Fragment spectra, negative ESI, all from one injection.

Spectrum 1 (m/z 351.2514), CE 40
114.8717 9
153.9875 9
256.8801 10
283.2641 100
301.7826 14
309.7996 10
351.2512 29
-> Composition C19H36NaO4-; not identified further. This ion alone may not settle the call. (p = 0.93). Elutes at 3.5 min.
Peak assignments: 283.2641 = C18H35O2- (CHNaO2 lost); 351.2512 = C19H36NaO4- (precursor)

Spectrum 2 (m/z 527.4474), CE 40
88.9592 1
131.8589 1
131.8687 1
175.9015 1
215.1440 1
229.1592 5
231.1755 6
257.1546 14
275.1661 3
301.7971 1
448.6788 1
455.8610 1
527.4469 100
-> C35H59O3-; most likely C35H60O3 as [M-H]-. No structure assigned. (p = 0.98). Elutes at 7.5 min.
Peak assignments: 215.1440 = C15H19O-; 229.1592 = C16H21O-; 231.1755 = C16H23O-; 257.1546 = C17H21O2-; 275.1661 = C17H23O3-; 527.4469 = C35H59O3- (precursor)
Candidates for C35H60O3 [M-H]-, with the chance of each: CCCCCCCCCCCCCCCCCCOC(=O)C=Cc1cc(C(C)(C)C)c(O)c(C(C)(C)C)c1: 23%; CCCCCCCCCCCCCCCCCCOC(=O)C=Cc1cc(C(C)(C)C)cc(C(C)(C)C)c1O: 8%; octadecyl 2-(3,5-ditert-butyl-2-hydroxyphenyl)prop-2-enoate, C=C(C(=O)OCCCCCCCCCCCCCCCCCC)c1cc(C(C)(C)C)cc(C(C)(C)C)c1O: 3%; other: 66%

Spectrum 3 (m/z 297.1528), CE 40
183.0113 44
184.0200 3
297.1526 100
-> C16H25O3S-; most likely C16H26O3S as [M-H]-. No structure assigned. (p = 1.00). Elutes at 6.7 min.
Peak assignments: 183.0113 = C8H7O3S-; 297.1526 = C16H25O3S- (precursor)
Candidates for C16H26O3S [M-H]-, with the chance of each: 4-decan-3-ylbenzenesulfonic acid, CCCCCCCC(CC)c1ccc(S(=O)(=O)O)cc1: 19%; 4-decan-2-ylbenzenesulfonic acid, CCCCCCCCC(C)c1ccc(S(=O)(=O)O)cc1: 7%; 4-decylbenzenesulfonic acid, CCCCCCCCCCc1ccc(S(=O)(=O)O)cc1: 5%; 4-decan-5-ylbenzenesulfonic acid, CCCCCC(CCCC)c1ccc(S(=O)(=O)O)cc1: 4%; C10-LAS, CCCCCCC(CCC)c1ccc(S(=O)(=O)O)cc1: 4%; other: 61%

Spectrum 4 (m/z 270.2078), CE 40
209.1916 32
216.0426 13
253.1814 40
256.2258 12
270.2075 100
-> Composition C15H28NO3-; not identified further. (p = 0.98). Elutes at 0.5 min.
Peak assignments: 209.1916 = C14H25O- (CH3NO2 lost); 253.1814 = C15H25O3- (NH3 lost); 270.2075 = C15H28NO3- (precursor)

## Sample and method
MS platform: Thermo Q Exactive HF hybrid Orbitrap
Sample: run type: blank
Dataset: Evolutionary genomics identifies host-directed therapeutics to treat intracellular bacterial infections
